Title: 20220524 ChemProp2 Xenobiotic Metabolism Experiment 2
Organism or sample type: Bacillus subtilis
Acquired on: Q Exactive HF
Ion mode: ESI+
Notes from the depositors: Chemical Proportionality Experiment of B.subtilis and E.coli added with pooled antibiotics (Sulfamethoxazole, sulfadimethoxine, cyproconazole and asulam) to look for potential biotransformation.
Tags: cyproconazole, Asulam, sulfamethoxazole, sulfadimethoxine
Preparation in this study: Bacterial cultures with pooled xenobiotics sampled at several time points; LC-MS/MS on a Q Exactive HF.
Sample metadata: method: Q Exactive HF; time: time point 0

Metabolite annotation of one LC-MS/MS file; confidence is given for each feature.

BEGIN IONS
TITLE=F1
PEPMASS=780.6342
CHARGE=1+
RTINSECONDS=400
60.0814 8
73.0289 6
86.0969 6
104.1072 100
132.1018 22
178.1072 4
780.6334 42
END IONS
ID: Likely formula C46H86NO8 ([M]+, ion C46H86NO8+). Class: Glycerolipids. Estimated probability 0.90.
Peak assignments: m/z 60.0814 C3H10N+; m/z 73.0289 C3H5O2+; m/z 86.0969 C5H12N+; m/z 104.1072 C5H14NO+; m/z 132.1018 C6H14NO2+; m/z 780.6334 precursor

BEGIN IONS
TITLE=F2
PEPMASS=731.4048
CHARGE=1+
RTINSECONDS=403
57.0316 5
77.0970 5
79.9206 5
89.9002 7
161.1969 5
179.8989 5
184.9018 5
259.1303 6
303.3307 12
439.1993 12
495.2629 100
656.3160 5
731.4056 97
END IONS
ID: Unknown.

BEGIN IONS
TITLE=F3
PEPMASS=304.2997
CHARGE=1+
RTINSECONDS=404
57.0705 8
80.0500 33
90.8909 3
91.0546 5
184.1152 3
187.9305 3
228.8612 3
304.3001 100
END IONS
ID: Ion formula C21H38N+; adduct and structure open. Estimated probability 1.00.
Peak assignments: m/z 57.0705 C4H9+; m/z 80.0500 C5H6N+; m/z 91.0546 C7H7+; m/z 304.3001 precursor

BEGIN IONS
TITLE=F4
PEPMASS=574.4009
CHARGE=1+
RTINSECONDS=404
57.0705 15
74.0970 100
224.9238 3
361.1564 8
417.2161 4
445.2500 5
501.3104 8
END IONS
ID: No annotation.

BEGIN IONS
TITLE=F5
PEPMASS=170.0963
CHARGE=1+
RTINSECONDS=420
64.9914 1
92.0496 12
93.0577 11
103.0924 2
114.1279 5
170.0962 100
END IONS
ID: Ion formula C12H12N+; adduct and structure open. Estimated probability 1.00.
Peak assignments: m/z 92.0496 C6H6N+ (loss of C6H6); m/z 93.0577 C6H7N+•; m/z 170.0962 precursor

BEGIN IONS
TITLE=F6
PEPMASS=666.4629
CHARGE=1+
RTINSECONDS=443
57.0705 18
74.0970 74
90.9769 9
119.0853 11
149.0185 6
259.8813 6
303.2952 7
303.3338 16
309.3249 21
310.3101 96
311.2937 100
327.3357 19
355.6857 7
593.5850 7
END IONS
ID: No confident match or formula.

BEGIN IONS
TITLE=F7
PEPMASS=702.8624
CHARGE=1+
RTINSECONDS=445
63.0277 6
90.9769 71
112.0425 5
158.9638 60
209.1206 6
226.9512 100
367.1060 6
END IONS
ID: Not annotated.

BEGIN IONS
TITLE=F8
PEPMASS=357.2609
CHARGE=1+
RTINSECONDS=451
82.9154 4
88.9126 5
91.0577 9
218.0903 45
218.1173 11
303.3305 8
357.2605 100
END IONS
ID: No annotation.

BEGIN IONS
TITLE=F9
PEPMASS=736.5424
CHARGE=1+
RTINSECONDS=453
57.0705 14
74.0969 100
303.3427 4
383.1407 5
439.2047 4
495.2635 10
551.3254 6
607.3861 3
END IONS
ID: No confident match or formula.

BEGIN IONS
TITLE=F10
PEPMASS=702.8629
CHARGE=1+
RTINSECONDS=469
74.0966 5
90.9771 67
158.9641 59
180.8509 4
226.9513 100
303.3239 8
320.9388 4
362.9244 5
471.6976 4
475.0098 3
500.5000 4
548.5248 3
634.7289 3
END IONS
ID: No confident match or formula.

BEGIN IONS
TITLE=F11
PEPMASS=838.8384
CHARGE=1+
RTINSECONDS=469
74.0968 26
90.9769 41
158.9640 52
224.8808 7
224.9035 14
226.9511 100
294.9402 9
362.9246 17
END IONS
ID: No confident match or formula.

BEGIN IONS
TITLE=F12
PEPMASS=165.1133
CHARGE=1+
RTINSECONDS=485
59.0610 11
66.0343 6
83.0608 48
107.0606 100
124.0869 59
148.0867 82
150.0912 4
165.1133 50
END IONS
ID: Ion formula C8H13N4+; adduct and structure open. Estimated probability 1.00.
Peak assignments: m/z 59.0610 C2H7N2+; m/z 66.0343 C4H4N+ (loss of C4H9N3); m/z 83.0608 C4H7N2+ (loss of C4H6N2); m/z 107.0606 C6H7N2+ (loss of C2H6N2); m/z 124.0869 C6H10N3+ (loss of C2H3N); m/z 148.0867 C8H10N3+ (loss of NH3); m/z 165.1133 precursor

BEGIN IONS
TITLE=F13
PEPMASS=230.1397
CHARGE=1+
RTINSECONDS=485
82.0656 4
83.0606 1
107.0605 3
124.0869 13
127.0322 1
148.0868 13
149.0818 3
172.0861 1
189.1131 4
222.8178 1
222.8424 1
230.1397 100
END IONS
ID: Ion formula C12H16N5+; adduct and structure open. Estimated probability 1.00.
Peak assignments: m/z 82.0656 C5H8N+; m/z 83.0606 C4H7N2+; m/z 107.0605 C6H7N2+; m/z 124.0869 C6H10N3+; m/z 148.0868 C8H10N3+ (loss of C4H6N2); m/z 149.0818 C7H9N4+ (loss of C5H7N); m/z 172.0861 C10H10N3+ (loss of C2H6N2); m/z 189.1131 C10H13N4+ (loss of C2H3N); m/z 230.1397 precursor

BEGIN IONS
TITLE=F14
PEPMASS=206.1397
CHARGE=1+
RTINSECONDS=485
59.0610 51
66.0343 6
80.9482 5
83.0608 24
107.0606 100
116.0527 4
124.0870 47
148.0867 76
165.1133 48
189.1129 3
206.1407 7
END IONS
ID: Ion formula C10H16N5+; adduct and structure open. Estimated probability 1.00.
Peak assignments: m/z 59.0610 C2H7N2+; m/z 66.0343 C4H4N+; m/z 83.0608 C4H7N2+; m/z 107.0606 C6H7N2+ (loss of C4H9N3); m/z 124.0870 C6H10N3+ (loss of C4H6N2); m/z 148.0867 C8H10N3+ (loss of C2H6N2); m/z 165.1133 C8H13N4+ (loss of C2H3N); m/z 206.1407 precursor

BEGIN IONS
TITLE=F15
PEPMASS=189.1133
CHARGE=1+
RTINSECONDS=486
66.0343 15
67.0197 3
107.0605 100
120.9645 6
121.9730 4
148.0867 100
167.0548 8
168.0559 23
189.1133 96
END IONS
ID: Ion formula C10H13N4+; adduct and structure open. May be an in-source fragment. Estimated probability 1.00.
Peak assignments: m/z 66.0343 C4H4N+; m/z 107.0605 C6H7N2+ (loss of C4H6N2); m/z 148.0867 C8H10N3+ (loss of C2H3N); m/z 189.1133 precursor

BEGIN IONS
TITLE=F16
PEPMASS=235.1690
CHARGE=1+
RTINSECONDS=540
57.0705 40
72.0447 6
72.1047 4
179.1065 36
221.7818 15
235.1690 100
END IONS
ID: Likely formula C15H22O2 ([M+H]+, ion C15H23O2+). Estimated probability 0.91.
Ranked candidates for C15H22O2 [M+H]+: 34% 3,5-Ditert-butyl-4-hydroxybenzaldehyde, CC(C)(C)c1cc(C=O)cc(C(C)(C)C)c1O; 5% 3,5-Di-tert-butylsalicylaldehyde, CC(C)(C)c1cc(C=O)c(O)c(C(C)(C)C)c1; 61% not listed
Peak assignments: m/z 57.0705 C4H9+; m/z 179.1065 C11H15O2+ (loss of C4H8); m/z 235.1690 precursor

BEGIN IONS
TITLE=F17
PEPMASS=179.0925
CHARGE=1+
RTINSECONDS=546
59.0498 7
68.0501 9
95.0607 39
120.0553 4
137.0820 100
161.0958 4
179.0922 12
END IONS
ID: Ion formula C8H11N4O+; adduct and structure open. Estimated probability 1.00.
Peak assignments: m/z 59.0498 C3H7O+; m/z 68.0501 C4H6N+; m/z 95.0607 C5H7N2+ (loss of C3H4N2O); m/z 120.0553 C6H6N3+ (loss of C2H5NO); m/z 137.0820 C6H9N4+ (loss of C2H2O); m/z 179.0922 precursor

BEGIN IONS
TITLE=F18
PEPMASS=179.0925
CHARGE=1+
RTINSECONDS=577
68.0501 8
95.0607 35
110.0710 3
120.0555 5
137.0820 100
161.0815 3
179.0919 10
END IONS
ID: Ion formula C8H11N4O+; adduct and structure open. Estimated probability 1.00.
Peak assignments: m/z 68.0501 C4H6N+; m/z 95.0607 C5H7N2+ (loss of C3H4N2O); m/z 120.0555 C6H6N3+ (loss of C2H5NO); m/z 137.0820 C6H9N4+ (loss of C2H2O); m/z 179.0919 precursor
